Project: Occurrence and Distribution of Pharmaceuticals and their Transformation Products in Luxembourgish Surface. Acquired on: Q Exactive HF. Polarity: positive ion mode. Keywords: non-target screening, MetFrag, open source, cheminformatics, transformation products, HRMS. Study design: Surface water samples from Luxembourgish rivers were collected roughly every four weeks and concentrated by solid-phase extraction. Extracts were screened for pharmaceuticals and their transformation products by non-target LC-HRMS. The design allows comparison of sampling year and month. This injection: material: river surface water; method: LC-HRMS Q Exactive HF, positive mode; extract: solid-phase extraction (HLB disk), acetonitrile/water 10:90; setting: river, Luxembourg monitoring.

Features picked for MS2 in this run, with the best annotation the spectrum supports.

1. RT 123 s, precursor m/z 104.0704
major [> 25 %]	56.0495 [C3H6N+ (CH4O2 lost)]	58.0652 [C3H8N+ (CH2O2 lost)]	104.0704 [precursor]
minor [≤ 25 %]	57.0335 [C3H5O+ (CH5NO lost)]	62.0601	68.0494	72.0443	74.0599 [C3H8NO+ (CH2O lost)]	76.0756	83.9686	86.0599 [C4H8NO+ (H2O lost)]	87.0678	90.0596
Identity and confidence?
Composition C4H10NO2+; not identified further.

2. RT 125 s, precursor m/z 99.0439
major [> 25 %]	71.0490 [C4H7O+ (CO lost)]	99.0439 [precursor]
minor [≤ 25 %]	53.0387 [C4H5+ (CH2O2 lost)]	55.0178	55.0543	57.0336 [C3H5O+ (C2H2O lost)]	58.0652	72.0443	79.0541	81.0333 [C5H5O+ (H2O lost)]	81.0698
Identity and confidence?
Composition C5H7O2+; not identified further.
Candidates, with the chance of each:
  Levulinic acid, CC(=O)CCC(=O)O as [M+H-H2O]+ (30%)
  2-methylbut-2-enedial, CC(C=O)=CC=O as [M+H]+ (5%)
  alpha-Angelica lactone, CC1=CCC(=O)O1 as [M+H]+ (3%)
  not listed (62%)

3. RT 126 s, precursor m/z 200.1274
major [> 25 %]	121.0644 [C8H9O+ (C2H9NO2 lost)]	200.1277 [precursor]
minor [≤ 25 %]	74.0963	75.0996	89.0595 [C4H9O2+]	95.0491 [C6H7O+]	100.0756	165.0903 [C10H13O2+ (H2O + NH3 lost)]	172.0962 [C8H14NO3+ (C2H4 lost)]	173.0204	182.0278	182.1170 [C10H16NO2+ (H2O lost)]	183.1013 [C10H15O3+ (NH3 lost)]	186.0119	186.0233
Which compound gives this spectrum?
Composition C10H18NO3+; not identified further.

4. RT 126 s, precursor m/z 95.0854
major [> 25 %]	67.0541 [C5H7+ (C2H4 lost)]	95.0853 [precursor]
minor [≤ 25 %]	53.0387 [C4H5+ (C3H6 lost)]	55.0543 [C4H7+ (C3H4 lost)]	65.0385 [C5H5+ (C2H6 lost)]	68.0494	77.0384	79.0538	80.0618	81.0332	91.0542	93.0697
Annotation?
Composition C7H11+; not identified further.

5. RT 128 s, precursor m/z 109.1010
major [> 25 %]	67.0542 [C5H7+ (C3H6 lost)]	81.0697 [C6H9+ (C2H4 lost)]	109.1010 [precursor]
minor [≤ 25 %]	53.0387	55.0543 [C4H7+ (C4H6 lost)]	65.0386	69.0698	72.9370	76.0393	79.0541 [C6H7+ (C2H6 lost)]	81.0335	90.9476	91.0541	94.0412	95.0490	107.0490	107.0852
Identity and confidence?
Composition C8H13+; not identified further.

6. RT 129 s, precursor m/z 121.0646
major [> 25 %]	93.0697 [C7H9+ (CO lost)]	121.0645 [precursor]
minor [≤ 25 %]	53.0387 [C4H5+ (C4H4O lost)]	55.0179	65.0386	77.0384	79.0541 [C6H7+ (C2H2O lost)]	84.9595	91.0541 [C7H7+ (CH2O lost)]	95.0490 [C6H7O+ (C2H2 lost)]	97.0076	103.0540 [C8H7+ (H2O lost)]	104.9481	105.0446	105.0697	111.0231
What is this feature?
Composition C8H9O+; not identified further.

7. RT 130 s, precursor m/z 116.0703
major [> 25 %]	56.0495 [C3H6N+ (C2H4O2 lost)]	74.0963	84.0442 [C4H6NO+ (CH4O lost)]	88.0755 [C4H10NO+ (CO lost)]	116.0704 [precursor]
minor [≤ 25 %]	57.0335	60.0444 [C2H6NO+ (C3H4O lost)]	70.0650 [C4H8N+ (CH2O2 lost)]	70.0731	71.0490 [C4H7O+ (CH3NO lost)]	71.0854	72.0443 [C3H6NO+ (C2H4O lost)]	72.0807 [C4H10N+ (CO2 lost)]	74.0599 [C3H8NO+ (C2H2O lost)]	74.0711	83.8813	98.0599 [C5H8NO+ (H2O lost)]	99.0438 [C5H7O2+ (NH3 lost)]
Annotation?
Composition C5H10NO2+; not identified further.

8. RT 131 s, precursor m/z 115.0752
major [> 25 %]	69.0698 [C5H9+ (CH2O2 lost)]	97.0647 [C6H9O+ (H2O lost)]
minor [≤ 25 %]	53.0023	55.0179 [C3H3O+ (C3H8O lost)]	55.0543 [C4H7+ (C2H4O2 lost)]	57.0335	59.0491	64.9271	70.0732	71.0490	72.0442	73.0646 [C4H9O+ (C2H2O lost)]	79.0541	80.0574	83.0490 [C5H7O+ (CH4O lost)]	87.0439 [C4H7O2+ (C2H4 lost)]	97.0839	98.0597
What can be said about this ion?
Likely formula C6H10O2 ([M+H]+, ion C6H11O2+).
Candidates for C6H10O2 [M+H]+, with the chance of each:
  Caprolactone, O=C1CCCCCO1 (26%)
  3-hexenoic acid, CCC=CCC(=O)O (9%)
  5-Hexanolide, CC1CCCC(=O)O1 (4%)
  4-Methyl-2-pentenoic acid, CC(C)C=CC(=O)O (4%)
  not listed (57%)

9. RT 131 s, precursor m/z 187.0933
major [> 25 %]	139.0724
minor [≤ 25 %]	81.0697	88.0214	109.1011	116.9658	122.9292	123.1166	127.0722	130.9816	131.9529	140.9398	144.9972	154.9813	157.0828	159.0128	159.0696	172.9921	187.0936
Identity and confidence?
Unassigned.

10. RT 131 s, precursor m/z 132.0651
major [> 25 %]	132.0652 [precursor]
minor [≤ 25 %]	56.0496 [C3H6N+ (C2H4O3 lost)]	57.0336 [C3H5O+ (C2H5NO2 lost)]	58.0288 [C2H4NO+ (C3H6O2 lost)]	58.0651 [C3H8N+ (C2H2O3 lost)]	68.0493 [C4H6N+ (CH2O2 + H2O lost)]	69.0334 [C4H5O+ (CH5NO2 lost)]	72.0442 [C3H6NO+ (C2H4O2 lost)]	84.0442 [C4H6NO+ (CH4O2 lost)]	86.0600 [C4H8NO+ (CH2O2 lost)]	87.0438 [C4H7O2+ (CH3NO lost)]	104.0701 [C4H10NO2+ (CO lost)]	112.0250	114.0547 [C5H8NO2+ (H2O lost)]	115.0386 [C5H7O3+ (NH3 lost)]	115.0497	125.1689
Identity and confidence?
Likely formula C5H9NO3 ([M+H]+, ion C5H10NO3+).
Candidates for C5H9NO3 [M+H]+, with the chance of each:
  [2-(hydroxymethyl)-4,5-dihydro-1,3-oxazol-4-yl]methanol, OCC1=NC(CO)CO1 (6%)
  [4-(hydroxymethyl)-5H-1,3-oxazol-4-yl]methanol, OCC1(CO)COC=N1 (6%)
  not listed (88%)

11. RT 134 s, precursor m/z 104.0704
major [> 25 %]	56.0496 [C3H6N+ (CH4O2 lost)]	104.0704 [precursor]
minor [≤ 25 %]	55.9345	57.0335 [C3H5O+ (CH5NO lost)]	58.0652 [C3H8N+ (CH2O2 lost)]	61.0396	62.0600	68.0495	69.0334	72.0443	74.0598 [C3H8NO+ (CH2O lost)]	76.0756	81.8838	86.0599 [C4H8NO+ (H2O lost)]	87.0677
What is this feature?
Composition C4H10NO2+; not identified further.

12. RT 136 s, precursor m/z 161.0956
major [> 25 %]	133.0646 [C9H9O+ (C2H4 lost)]	161.0958 [precursor]
minor [≤ 25 %]	91.0539	96.9375	105.0698 [C8H9+ (C3H4O lost)]	114.9481	117.0697	118.9542	118.9626	119.0854 [C9H11+ (C2H2O lost)]	132.9585	132.9784	133.1008	143.0850	146.9611	146.9742	146.9855	146.9939
Best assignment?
Composition C11H13O+; not identified further.

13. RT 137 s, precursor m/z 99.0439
major [> 25 %]	71.0491 [C4H7O+ (CO lost)]	81.0698	99.0439 [precursor]
minor [≤ 25 %]	51.0379	53.0387 [C4H5+ (CH2O2 lost)]	55.0544	57.0336 [C3H5O+ (C2H2O lost)]	58.0652	62.9291	72.0444	72.0882	76.0760	79.0541	81.0334 [C5H5O+ (H2O lost)]	82.0287	82.0652	96.0210
Best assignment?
Composition C5H7O2+; not identified further.
Candidates, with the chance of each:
  Levulinic acid, CC(=O)CCC(=O)O as [M+H-H2O]+ (30%)
  2-methylbut-2-enedial, CC(C=O)=CC=O as [M+H]+ (5%)
  alpha-Angelica lactone, CC1=CCC(=O)O1 as [M+H]+ (3%)
  not listed (62%)

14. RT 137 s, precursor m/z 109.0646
major [> 25 %]	67.0542 [C5H7+ (C2H2O lost)]	81.0698 [C6H9+ (CO lost)]	109.0648 [precursor]
minor [≤ 25 %]	53.0387	55.0543 [C4H7+ (C3H2O lost)]	65.0386	69.0698	72.9370	79.0541 [C6H7+ (CH2O lost)]	81.0334	82.0650	90.9475	91.0542	94.0412 [C6H6O+•]	95.0491	107.0490	107.0853
Identity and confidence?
Composition C7H9O+; not identified further.

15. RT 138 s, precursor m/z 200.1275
major [> 25 %]	74.0962	89.0595 [C4H9O2+]	121.0645 [C8H9O+ (C2H9NO2 lost)]	186.0238	200.1278 [precursor]
minor [≤ 25 %]	75.0997	88.0757	88.9935	93.0694 [C7H9+]	100.0756	104.0757	120.0805	165.0904 [C10H13O2+ (H2O + NH3 lost)]	166.9460	172.0964 [C8H14NO3+ (C2H4 lost)]	182.0278	182.1170 [C10H16NO2+ (H2O lost)]	183.1014 [C10H15O3+ (NH3 lost)]
What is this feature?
Composition C10H18NO3+; not identified further.

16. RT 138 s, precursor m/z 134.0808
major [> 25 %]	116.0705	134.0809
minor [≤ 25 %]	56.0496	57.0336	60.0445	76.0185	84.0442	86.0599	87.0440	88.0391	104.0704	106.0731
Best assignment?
No annotation.

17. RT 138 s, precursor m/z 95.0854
major [> 25 %]	67.0542 [C5H7+ (C2H4 lost)]	95.0854 [precursor]
minor [≤ 25 %]	53.0387 [C4H5+ (C3H6 lost)]	55.0543 [C4H7+ (C3H4 lost)]	65.0385 [C5H5+ (C2H6 lost)]	77.0385	91.0542	93.0698
Best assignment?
Composition C7H11+; not identified further.
Candidates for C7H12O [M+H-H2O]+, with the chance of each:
  2E,4Z-Heptadien-1-ol, CCC=CC=CCO (11%)
  not listed (89%)

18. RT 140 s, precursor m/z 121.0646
major [> 25 %]	93.0698 [C7H9+ (CO lost)]	121.0646 [precursor]
minor [≤ 25 %]	53.0387 [C4H5+ (C4H4O lost)]	55.0179	65.0385	77.0384	79.0541 [C6H7+ (C2H2O lost)]	84.9596	91.0541 [C7H7+ (CH2O lost)]	95.0490 [C6H7O+ (C2H2 lost)]	97.0075	103.0541 [C8H7+ (H2O lost)]	104.9481	105.0446	105.0696	106.9634	111.0231
Identity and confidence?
Composition C8H9O+; not identified further.

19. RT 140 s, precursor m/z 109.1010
major [> 25 %]	67.0542 [C5H7+ (C3H6 lost)]	81.0698 [C6H9+ (C2H4 lost)]	109.1010 [precursor]
minor [≤ 25 %]	53.0024	53.0387	55.0543 [C4H7+ (C4H6 lost)]	65.0385	69.0698	72.9370	79.0541 [C6H7+ (C2H6 lost)]	81.0334	82.0648	90.9475	91.0542	94.0411	95.0489	107.0490	107.0853
Which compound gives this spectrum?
Composition C8H13+; not identified further.

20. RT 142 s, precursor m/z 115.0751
major [> 25 %]	69.0698 [C5H9+ (CH2O2 lost)]	97.0647 [C6H9O+ (H2O lost)]
minor [≤ 25 %]	55.0179 [C3H3O+ (C3H8O lost)]	55.0544 [C4H7+ (C2H4O2 lost)]	57.0336 [C3H5O+ (C3H6O lost)]	59.0492 [C3H7O+ (C3H4O lost)]	70.0732	71.0492	72.0442	73.0647 [C4H9O+ (C2H2O lost)]	75.0438 [C3H7O2+ (C3H4 lost)]	79.0541	80.0574	83.0491 [C5H7O+ (CH4O lost)]	87.0439 [C4H7O2+ (C2H4 lost)]	97.0282	97.0840
What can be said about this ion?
Likely formula C6H10O2 ([M+H]+, ion C6H11O2+).
Candidates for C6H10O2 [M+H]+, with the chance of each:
  Caprolactone, O=C1CCCCCO1 (26%)
  3-hexenoic acid, CCC=CCC(=O)O (9%)
  5-Hexanolide, CC1CCCC(=O)O1 (4%)
  4-Methyl-2-pentenoic acid, CC(C)C=CC(=O)O (4%)
  not listed (57%)

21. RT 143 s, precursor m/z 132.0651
major [> 25 %]	132.0653 [precursor]
minor [≤ 25 %]	56.0496 [C3H6N+ (C2H4O3 lost)]	57.0336 [C3H5O+ (C2H5NO2 lost)]	58.0288 [C2H4NO+ (C3H6O2 lost)]	58.0653 [C3H8N+ (C2H2O3 lost)]	69.0334 [C4H5O+ (CH5NO2 lost)]	69.0448	72.0443 [C3H6NO+ (C2H4O2 lost)]	84.0443 [C4H6NO+ (CH4O2 lost)]	86.0599 [C4H8NO+ (CH2O2 lost)]	86.0961	87.0438 [C4H7O2+ (CH3NO lost)]	96.0442 [C5H6NO+ (2 H2O lost)]	114.0546 [C5H8NO2+ (H2O lost)]	114.0910	115.0502
Which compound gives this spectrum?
Likely formula C5H9NO3 ([M+H]+, ion C5H10NO3+).
Candidates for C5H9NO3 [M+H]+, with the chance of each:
  [2-(hydroxymethyl)-4,5-dihydro-1,3-oxazol-4-yl]methanol, OCC1=NC(CO)CO1 (6%)
  [4-(hydroxymethyl)-5H-1,3-oxazol-4-yl]methanol, OCC1(CO)COC=N1 (6%)
  not listed (88%)

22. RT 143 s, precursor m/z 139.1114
major [> 25 %]	93.0698 [C7H9+ (C2H6O lost)]	97.0646 [C6H9O+ (C3H6 lost)]	139.1115 [precursor]
minor [≤ 25 %]	69.0334 [C4H5O+ (C5H10 lost)]	69.0699 [C5H9+ (C4H6O lost)]	79.0541 [C6H7+ (C3H8O lost)]	81.0698 [C6H9+ (C3H6O lost)]	83.0490 [C5H7O+ (C4H8 lost)]	95.0490 [C6H7O+ (C3H8 lost)]	95.0853 [C7H11+ (C2H4O lost)]	97.0395	97.0508	111.0230	111.0803 [C7H11O+ (C2H4 lost)]	121.0281	121.0646	121.1010 [C9H13+ (H2O lost)]	125.0708
Identity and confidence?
Composition C9H15O+; not identified further.

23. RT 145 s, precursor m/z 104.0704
major [> 25 %]	56.0496 [C3H6N+ (CH4O2 lost)]	104.0704 [precursor]
minor [≤ 25 %]	57.0336 [C3H5O+ (CH5NO lost)]	58.0288	58.0652 [C3H8N+ (CH2O2 lost)]	59.0492	62.0600	68.0493	72.0442	74.0599 [C3H8NO+ (CH2O lost)]	76.0755 [C3H10NO+ (CO lost)]	86.0599 [C4H8NO+ (H2O lost)]	87.0678
What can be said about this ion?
Composition C4H10NO2+; not identified further.

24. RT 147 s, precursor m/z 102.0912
major [> 25 %]	102.0912 [precursor]
minor [≤ 25 %]	56.0496 [C3H6N+ (C2H6O lost)]	57.0336 [C3H5O+ (C2H7N lost)]	57.0700 [C4H9+ (CH3NO lost)]	58.0652 [C3H8N+ (C2H4O lost)]	60.0444 [C2H6NO+ (C3H6 lost)]	60.0808 [C3H10N+ (C2H2O lost)]	72.0806 [C4H10N+ (CH2O lost)]	74.0599 [C3H8NO+ (C2H4 lost)]	74.0963 [C4H12N+ (CO lost)]	84.0442	84.0807 [C5H10N+ (H2O lost)]	85.0283	85.0645 [C5H9O+ (NH3 lost)]
Annotation?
Composition C5H12NO+; not identified further. Class: Carboxylic acids and derivatives.

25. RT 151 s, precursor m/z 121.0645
major [> 25 %]	93.0698 [C7H9+ (CO lost)]	121.0646 [precursor]
minor [≤ 25 %]	53.0387 [C4H5+ (C4H4O lost)]	55.0179	77.0384	79.0540 [C6H7+ (C2H2O lost)]	81.0333	91.0541 [C7H7+ (CH2O lost)]	95.0490 [C6H7O+ (C2H2 lost)]	97.0074	103.0541 [C8H7+ (H2O lost)]	105.0447	105.0697	111.0228
Best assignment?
Composition C8H9O+; not identified further.

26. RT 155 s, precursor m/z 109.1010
major [> 25 %]	67.0542 [C5H7+ (C3H6 lost)]	81.0698 [C6H9+ (C2H4 lost)]	109.1010 [precursor]
minor [≤ 25 %]	53.0023	55.0543 [C4H7+ (C4H6 lost)]	69.0699	79.0541 [C6H7+ (C2H6 lost)]	81.0334	83.8967	91.0541	94.0413	95.0491	107.0490	107.0854
Best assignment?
Composition C8H13+; not identified further.

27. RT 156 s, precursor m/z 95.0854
major [> 25 %]	67.0542 [C5H7+ (C2H4 lost)]	95.0854 [precursor]
minor [≤ 25 %]	53.0387 [C4H5+ (C3H6 lost)]	55.0179	55.0544 [C4H7+ (C3H4 lost)]	65.0386 [C5H5+ (C2H6 lost)]	77.0383	91.0542	93.0697
Best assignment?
Composition C7H11+; not identified further.
Candidates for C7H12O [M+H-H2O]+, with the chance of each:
  2E,4Z-Heptadien-1-ol, CCC=CC=CCO (11%)
  not listed (89%)

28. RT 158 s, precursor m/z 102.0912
major [> 25 %]	102.0912 [precursor]
minor [≤ 25 %]	56.0496 [C3H6N+ (C2H6O lost)]	57.0700 [C4H9+ (CH3NO lost)]	58.0652 [C3H8N+ (C2H4O lost)]	60.0444 [C2H6NO+ (C3H6 lost)]	72.0807 [C4H10N+ (CH2O lost)]	74.0599 [C3H8NO+ (C2H4 lost)]	74.0963 [C4H12N+ (CO lost)]	84.0806 [C5H10N+ (H2O lost)]	85.0283	85.0647
Annotation?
Composition C5H12NO+; not identified further.

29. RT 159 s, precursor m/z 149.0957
major [> 25 %]	121.0282	121.0646 [C8H9O+ (C2H4 lost)]	149.0958 [precursor]
minor [≤ 25 %]	65.0384 [C5H5+ (C5H8O lost)]	91.0542 [C7H7+ (C3H6O lost)]	93.0698 [C7H9+ (C3H4O lost)]	105.0336 [C7H5O+ (C3H8 lost)]	106.9917	107.0491 [C7H7O+ (C3H6 lost)]	107.0854 [C8H11+ (C2H2O lost)]	109.0646 [C7H9O+ (C3H4 lost)]	111.0230	121.1010 [C9H13+ (CO lost)]	125.0025	131.0491	131.0852 [C10H11+ (H2O lost)]	139.0182
Best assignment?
Composition C10H13O+; not identified further.
